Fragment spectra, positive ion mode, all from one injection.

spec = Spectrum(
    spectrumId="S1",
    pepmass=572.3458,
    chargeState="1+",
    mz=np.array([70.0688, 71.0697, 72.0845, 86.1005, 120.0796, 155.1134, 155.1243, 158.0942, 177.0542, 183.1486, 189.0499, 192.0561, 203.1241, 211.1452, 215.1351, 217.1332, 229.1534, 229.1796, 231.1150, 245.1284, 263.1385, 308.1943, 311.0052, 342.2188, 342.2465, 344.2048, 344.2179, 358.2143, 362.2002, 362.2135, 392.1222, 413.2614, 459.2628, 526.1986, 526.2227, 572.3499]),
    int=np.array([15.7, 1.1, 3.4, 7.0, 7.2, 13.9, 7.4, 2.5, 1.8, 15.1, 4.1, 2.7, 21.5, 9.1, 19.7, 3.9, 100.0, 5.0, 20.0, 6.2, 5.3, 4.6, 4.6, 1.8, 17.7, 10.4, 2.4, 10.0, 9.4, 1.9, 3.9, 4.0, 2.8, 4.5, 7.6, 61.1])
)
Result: Ion C27H50N5O6S+, likely [M+H]+ of C27H49N5O6S; structure open. Observed at 959 s.
Fragment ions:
211.1452 C11H19N2O2+
229.1796 C13H25O3+
245.1284 C14H17N2O2+
308.1943 C11H26N5O5+
342.2465 C19H36NO2S+
358.2143 C12H32N5O5S+
362.2002 C17H32NO5S+
572.3499 C27H50N5O6S+ (precursor)

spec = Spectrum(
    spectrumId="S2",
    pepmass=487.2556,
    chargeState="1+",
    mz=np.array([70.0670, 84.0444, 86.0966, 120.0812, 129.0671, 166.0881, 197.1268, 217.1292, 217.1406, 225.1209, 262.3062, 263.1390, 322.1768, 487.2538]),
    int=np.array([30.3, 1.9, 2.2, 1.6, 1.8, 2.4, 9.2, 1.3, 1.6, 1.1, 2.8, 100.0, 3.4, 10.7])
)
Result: The ion is C25H35N4O6+. Observed at 961 s.
Fragment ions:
263.1390 C14H19N2O3+
487.2538 C25H35N4O6+ (precursor)

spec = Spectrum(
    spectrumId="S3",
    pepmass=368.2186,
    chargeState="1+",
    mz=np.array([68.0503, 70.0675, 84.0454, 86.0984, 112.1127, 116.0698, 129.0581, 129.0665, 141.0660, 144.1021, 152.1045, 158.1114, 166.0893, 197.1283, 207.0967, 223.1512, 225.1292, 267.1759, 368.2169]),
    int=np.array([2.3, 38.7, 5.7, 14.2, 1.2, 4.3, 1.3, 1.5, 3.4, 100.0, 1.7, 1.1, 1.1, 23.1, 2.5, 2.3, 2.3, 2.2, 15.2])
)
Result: Ion C18H30N3O5+, likely [M+H]+ of C18H29N3O5; structure open. Likely class: Carboxylic acids and derivatives. Observed at 969 s.
Structure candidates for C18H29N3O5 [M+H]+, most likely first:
CCOC(=O)C1CCCN1C(=O)C(NC(=O)C1CCC(=O)N1)C(C)CC (in silico) 0.10
other 0.90
Fragment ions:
84.0454 C4H6NO+
116.0698 C5H10NO2+
144.1021 C7H14NO2+
197.1283 C10H17N2O2+
368.2169 C18H30N3O5+ (precursor)

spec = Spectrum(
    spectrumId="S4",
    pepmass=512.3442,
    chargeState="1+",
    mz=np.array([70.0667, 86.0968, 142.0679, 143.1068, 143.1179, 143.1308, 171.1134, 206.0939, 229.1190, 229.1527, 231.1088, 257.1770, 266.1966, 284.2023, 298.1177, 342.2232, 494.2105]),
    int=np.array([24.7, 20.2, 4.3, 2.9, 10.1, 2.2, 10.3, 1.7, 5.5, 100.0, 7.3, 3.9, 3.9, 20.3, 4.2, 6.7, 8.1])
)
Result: Ion C25H46N5O6+, likely [M+H]+ of C25H45N5O6; structure open. Observed at 972 s.
Fragment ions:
86.0968 C5H12N+
143.1179 C7H15N2O+
171.1134 C8H15N2O2+
229.1190 C10H17N2O4+
231.1088 C8H15N4O4+

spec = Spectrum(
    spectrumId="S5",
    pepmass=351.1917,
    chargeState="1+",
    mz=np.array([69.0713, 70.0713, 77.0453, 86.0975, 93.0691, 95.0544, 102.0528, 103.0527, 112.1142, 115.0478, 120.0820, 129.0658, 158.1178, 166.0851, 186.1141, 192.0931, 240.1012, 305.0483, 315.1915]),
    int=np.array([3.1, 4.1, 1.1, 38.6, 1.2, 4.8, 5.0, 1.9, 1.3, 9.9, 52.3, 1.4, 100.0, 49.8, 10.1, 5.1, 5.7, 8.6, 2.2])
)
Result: Ion C18H27N2O5+, likely [M+H]+ of C18H26N2O5; structure open. Observed at 973 s.
Structure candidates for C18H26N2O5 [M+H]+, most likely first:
CCC(C)C(NC(=O)C(C)O)C(=O)NC(Cc1ccccc1)C(=O)O (in silico) 0.15
CC(C)CC(NC(=O)C(C)O)C(=O)NC(Cc1ccccc1)C(=O)O (in silico) 0.03
other 0.82
Fragment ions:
86.0975 C5H12N+
120.0820 C8H10N+
158.1178 C8H16NO2+
186.1141 C9H16NO3+
240.1012 C15H14NO2+

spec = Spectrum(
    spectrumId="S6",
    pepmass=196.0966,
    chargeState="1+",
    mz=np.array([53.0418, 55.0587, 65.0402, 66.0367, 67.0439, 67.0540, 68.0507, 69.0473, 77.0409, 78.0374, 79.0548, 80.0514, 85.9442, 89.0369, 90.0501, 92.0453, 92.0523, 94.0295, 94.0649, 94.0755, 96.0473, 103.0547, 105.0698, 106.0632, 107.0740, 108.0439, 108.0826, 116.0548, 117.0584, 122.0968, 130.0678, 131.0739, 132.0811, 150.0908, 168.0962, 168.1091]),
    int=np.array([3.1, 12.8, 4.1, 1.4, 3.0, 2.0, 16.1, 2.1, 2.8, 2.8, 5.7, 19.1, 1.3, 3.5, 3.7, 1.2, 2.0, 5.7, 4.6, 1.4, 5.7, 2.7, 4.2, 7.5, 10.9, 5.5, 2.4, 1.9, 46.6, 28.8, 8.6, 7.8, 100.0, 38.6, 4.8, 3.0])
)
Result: Ion C10H14NO3+, likely [M+H]+ of C10H13NO3; structure open. Observed at 980 s.
Fragment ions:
68.0507 C4H6N+
79.0548 C6H7+
94.0295 C5H4NO+
94.0649 C6H8N+
105.0698 C8H9+
107.0740 C7H9N+•
108.0439 C6H6NO+
117.0584 C8H7N+•
122.0968 C8H12N+
132.0811 C9H10N+
150.0908 C9H12NO+

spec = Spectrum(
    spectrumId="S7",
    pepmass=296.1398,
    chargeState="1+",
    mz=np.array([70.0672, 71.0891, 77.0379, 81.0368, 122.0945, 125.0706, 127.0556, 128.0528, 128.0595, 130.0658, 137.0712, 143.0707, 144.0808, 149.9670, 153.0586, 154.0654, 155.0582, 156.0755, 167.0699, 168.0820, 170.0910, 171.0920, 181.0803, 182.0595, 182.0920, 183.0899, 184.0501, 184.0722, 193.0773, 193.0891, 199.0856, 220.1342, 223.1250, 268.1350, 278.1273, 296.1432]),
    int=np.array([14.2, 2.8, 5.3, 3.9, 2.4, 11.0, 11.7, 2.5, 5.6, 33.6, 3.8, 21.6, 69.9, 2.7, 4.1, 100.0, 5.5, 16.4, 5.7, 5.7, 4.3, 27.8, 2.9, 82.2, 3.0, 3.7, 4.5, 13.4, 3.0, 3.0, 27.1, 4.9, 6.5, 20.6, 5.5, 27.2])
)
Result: Ion C17H18N3O2+, likely [M+H]+ of C17H17N3O2; structure open. Observed at 980 s.
Structure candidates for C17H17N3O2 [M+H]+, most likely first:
O=C1C2Cc3c([nH]c4ccccc34)CN2C(=O)C2CCCN12 0.48
Cc1[nH]c2ccccc2c1C=C1NC(=O)C2CCCN2C1=O 0.05
O=C1C2Cc3c([nH]c4ccccc34)CN2C(=O)CN1C1CC1 0.04
other 0.43
Fragment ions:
77.0379 C6H5+
125.0706 C6H9N2O+
127.0556 C10H7+
130.0658 C9H8N+
144.0808 C10H10N+
154.0654 C11H8N+
168.0820 C12H10N+
171.0920 C11H11N2+
182.0595 C12H8NO+
184.0501 C10H6N3O+
223.1250 C15H15N2+
296.1432 C17H18N3O2+ (precursor)

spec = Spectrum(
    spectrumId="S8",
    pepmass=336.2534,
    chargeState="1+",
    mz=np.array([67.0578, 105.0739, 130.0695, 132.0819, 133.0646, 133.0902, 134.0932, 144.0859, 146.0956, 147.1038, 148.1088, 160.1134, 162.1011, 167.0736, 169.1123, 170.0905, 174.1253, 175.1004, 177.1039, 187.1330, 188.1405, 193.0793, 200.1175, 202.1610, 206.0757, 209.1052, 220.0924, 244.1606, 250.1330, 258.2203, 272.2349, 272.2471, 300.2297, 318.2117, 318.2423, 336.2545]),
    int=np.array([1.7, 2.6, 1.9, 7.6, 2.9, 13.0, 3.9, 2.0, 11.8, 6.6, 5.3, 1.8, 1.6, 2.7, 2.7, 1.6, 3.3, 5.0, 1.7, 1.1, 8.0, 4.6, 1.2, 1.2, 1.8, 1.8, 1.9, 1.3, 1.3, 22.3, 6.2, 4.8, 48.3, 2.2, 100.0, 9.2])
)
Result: Ion C20H34NO3+, likely [M+H]+ of C20H33NO3; structure open. Observed at 983 s.
Fragment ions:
132.0819 C9H10N+
318.2423 C20H32NO2+
336.2545 C20H34NO3+ (precursor)

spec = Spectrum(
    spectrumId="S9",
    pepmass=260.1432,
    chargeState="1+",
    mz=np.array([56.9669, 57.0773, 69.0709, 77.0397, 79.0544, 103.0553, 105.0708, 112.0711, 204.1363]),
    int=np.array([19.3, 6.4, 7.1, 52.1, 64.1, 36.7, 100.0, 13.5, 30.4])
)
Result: The ion is C19H18N+. Observed at 984 s.
Fragment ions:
69.0709 C5H9+
77.0397 C6H5+
79.0544 C6H7+
103.0553 C8H7+
105.0708 C8H9+

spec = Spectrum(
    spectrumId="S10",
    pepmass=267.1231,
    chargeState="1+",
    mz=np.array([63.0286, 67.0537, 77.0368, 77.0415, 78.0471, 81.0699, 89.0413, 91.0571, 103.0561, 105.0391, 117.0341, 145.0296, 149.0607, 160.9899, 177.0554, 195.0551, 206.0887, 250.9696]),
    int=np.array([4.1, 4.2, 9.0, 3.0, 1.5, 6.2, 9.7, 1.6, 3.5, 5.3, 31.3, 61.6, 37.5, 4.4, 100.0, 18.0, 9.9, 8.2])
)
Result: Ion C14H19O5+, likely [M+H]+ of C14H18O5; structure open. Likely class: Cinnamic acids and derivatives. Observed at 985 s.
Structure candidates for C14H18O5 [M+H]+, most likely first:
COc1cc(C=CC(=O)OC(C)C(C)O)ccc1O 0.12
other 0.88
Fragment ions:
67.0537 C5H7+
81.0699 C6H9+
117.0341 C8H5O+
145.0296 C9H5O2+
149.0607 C9H9O2+
177.0554 C10H9O3+

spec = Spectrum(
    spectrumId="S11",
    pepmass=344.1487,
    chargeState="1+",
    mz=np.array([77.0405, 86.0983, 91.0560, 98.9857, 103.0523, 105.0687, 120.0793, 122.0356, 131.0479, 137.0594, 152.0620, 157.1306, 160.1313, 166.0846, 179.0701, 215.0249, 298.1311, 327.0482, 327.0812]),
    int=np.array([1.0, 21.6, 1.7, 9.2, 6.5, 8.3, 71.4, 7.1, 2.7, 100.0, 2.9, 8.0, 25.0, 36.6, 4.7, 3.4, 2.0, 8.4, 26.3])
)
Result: The ion is C19H22NO5+. Observed at 987 s.
Fragment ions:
137.0594 C8H9O2+
179.0701 C10H11O3+

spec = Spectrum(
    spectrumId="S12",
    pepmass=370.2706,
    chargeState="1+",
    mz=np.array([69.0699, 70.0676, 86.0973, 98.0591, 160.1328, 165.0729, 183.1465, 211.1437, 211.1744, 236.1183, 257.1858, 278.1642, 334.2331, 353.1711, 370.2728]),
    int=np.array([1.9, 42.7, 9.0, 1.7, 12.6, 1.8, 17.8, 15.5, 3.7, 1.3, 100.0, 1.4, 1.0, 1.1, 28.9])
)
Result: Ion C19H36N3O4+, likely [M+H]+ of C19H35N3O4; structure open. Likely class: Carboxylic acids and derivatives. Observed at 990 s.
Fragment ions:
86.0973 C5H12N+
160.1328 C8H18NO2+
211.1437 C11H19N2O2+
257.1858 C13H25N2O3+
370.2728 C19H36N3O4+ (precursor)

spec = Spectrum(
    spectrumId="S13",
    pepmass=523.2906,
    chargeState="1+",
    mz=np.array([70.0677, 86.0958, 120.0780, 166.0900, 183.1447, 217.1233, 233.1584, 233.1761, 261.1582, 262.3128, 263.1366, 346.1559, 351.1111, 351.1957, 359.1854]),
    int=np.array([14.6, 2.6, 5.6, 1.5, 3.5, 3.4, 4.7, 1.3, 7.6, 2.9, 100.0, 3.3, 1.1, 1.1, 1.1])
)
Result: Ion C29H39N4O5+, likely [M+H]+ of C29H38N4O5; structure open. Observed at 995 s.
Structure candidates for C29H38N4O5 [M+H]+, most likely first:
CCC(C)C(NC(=O)C(N)Cc1ccccc1)C(=O)N1CCCC1C(=O)NC(Cc1ccccc1)C(=O)O (in silico) 0.05
CC(C)CC(N)C(=O)NC(Cc1ccccc1)C(=O)N1CCCC1C(=O)NC(Cc1ccccc1)C(=O)O (in silico) 0.05
CC(C)CC(NC(=O)C(N)Cc1ccccc1)C(=O)N1CCCC1C(=O)NC(Cc1ccccc1)C(=O)O (in silico) 0.03
other 0.87
Fragment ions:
120.0780 C3H10N3O2+
263.1366 C9H19N4O5+

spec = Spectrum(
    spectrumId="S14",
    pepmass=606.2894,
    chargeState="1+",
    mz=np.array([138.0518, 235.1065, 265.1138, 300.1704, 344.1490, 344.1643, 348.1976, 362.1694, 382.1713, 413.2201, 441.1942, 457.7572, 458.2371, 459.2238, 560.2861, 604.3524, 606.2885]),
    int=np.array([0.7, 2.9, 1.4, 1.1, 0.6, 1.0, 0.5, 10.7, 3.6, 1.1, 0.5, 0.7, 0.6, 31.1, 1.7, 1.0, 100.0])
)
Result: Ion C30H41N5NaO7+, likely [M+Na]+ of C30H41N5O7; structure open. Likely class: Polypeptides. Observed at 997 s.
Fragment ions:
235.1065 C10H16N2NaO3+
560.2861 C29H39N5NaO5+
606.2885 C30H41N5NaO7+ (precursor)

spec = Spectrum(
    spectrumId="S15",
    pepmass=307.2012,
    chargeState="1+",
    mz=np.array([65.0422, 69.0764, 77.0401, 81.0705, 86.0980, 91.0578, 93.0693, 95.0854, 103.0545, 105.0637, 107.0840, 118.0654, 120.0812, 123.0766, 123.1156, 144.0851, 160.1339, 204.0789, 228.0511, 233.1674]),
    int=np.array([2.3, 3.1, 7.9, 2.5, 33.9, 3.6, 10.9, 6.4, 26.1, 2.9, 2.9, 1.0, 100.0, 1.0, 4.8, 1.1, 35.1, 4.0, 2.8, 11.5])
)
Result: Ion C17H27N2O3+, likely [M+H]+ of C17H26N2O3; structure open. Likely class: Carboxylic acids and derivatives. Observed at 998 s.
Structure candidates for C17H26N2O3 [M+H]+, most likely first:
CCOC(=O)C(CC(C)C)NC(=O)C(N)Cc1ccccc1 (in silico) 0.20
other 0.80
Fragment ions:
93.0693 C7H9+
95.0854 C7H11+
103.0545 C8H7+
120.0812 C8H10N+
160.1339 C8H18NO2+

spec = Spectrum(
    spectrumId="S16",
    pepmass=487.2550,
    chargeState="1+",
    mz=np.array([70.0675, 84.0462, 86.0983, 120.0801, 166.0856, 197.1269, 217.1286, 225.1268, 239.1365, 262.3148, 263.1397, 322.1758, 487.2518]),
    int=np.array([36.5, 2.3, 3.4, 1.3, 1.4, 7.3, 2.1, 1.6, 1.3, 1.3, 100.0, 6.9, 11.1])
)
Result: The ion is C25H35N4O6+. Observed at 998 s.
Fragment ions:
263.1397 C14H19N2O3+
322.1758 C16H24N3O4+
487.2518 C25H35N4O6+ (precursor)

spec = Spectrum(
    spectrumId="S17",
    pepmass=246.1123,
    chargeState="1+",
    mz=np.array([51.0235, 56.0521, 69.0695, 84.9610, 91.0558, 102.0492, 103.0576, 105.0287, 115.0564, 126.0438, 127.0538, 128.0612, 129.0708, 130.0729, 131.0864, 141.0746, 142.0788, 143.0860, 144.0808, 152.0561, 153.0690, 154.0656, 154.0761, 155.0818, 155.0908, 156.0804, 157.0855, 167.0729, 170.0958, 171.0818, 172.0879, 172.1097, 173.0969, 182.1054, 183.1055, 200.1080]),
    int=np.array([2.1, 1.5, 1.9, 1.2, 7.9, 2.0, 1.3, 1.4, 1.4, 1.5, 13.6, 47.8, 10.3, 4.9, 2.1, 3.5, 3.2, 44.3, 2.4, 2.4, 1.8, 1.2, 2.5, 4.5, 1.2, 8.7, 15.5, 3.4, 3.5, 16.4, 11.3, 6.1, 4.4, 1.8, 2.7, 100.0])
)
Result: The ion is C14H16NO3+. Observed at 1005 s.
Fragment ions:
127.0538 C10H7+
129.0708 C10H9+
143.0860 C11H11+
156.0804 C11H10N+
157.0855 C8H13O3+
171.0818 C12H11O+
172.0879 C12H12O+•
173.0969 C12H13O+
200.1080 C13H14NO+

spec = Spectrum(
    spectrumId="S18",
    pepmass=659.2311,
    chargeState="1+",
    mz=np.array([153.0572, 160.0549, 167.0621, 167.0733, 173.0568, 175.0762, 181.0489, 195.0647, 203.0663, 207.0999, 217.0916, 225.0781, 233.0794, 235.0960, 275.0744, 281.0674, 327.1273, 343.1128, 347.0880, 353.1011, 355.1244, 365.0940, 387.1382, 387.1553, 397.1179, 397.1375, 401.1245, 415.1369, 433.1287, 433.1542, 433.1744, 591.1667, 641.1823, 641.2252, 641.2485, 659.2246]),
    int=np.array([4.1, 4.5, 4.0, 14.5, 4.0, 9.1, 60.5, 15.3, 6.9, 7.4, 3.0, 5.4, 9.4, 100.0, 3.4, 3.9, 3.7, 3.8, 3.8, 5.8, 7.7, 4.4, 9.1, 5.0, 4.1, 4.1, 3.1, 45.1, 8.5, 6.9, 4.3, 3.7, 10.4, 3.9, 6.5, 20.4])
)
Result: Ion C33H39O14+, likely [M+H]+ of C33H38O14; structure open. Likely class: Furanoid lignans. Observed at 1011 s.
Fragment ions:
175.0762 C11H11O2+
181.0489 C9H9O4+
195.0647 C10H11O4+
235.0960 C13H15O4+
353.1011 C20H17O6+
355.1244 C13H23O11+
365.0940 C10H21O14+
397.1375 C15H25O12+
415.1369 C22H23O8+
433.1287 C25H21O7+
433.1542 C15H29O14+
433.1744 C19H29O11+

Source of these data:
Source given for the study: vinegar
Instrument: Agilent 5977B,  TripleTOF5600
Material: commercial vinegar
Project: Comprehensive Metabolomic Comparison of Five Cereal Vinegars Using Non-Targeted and Chemical Isotope Labeling LC-MS Analysis
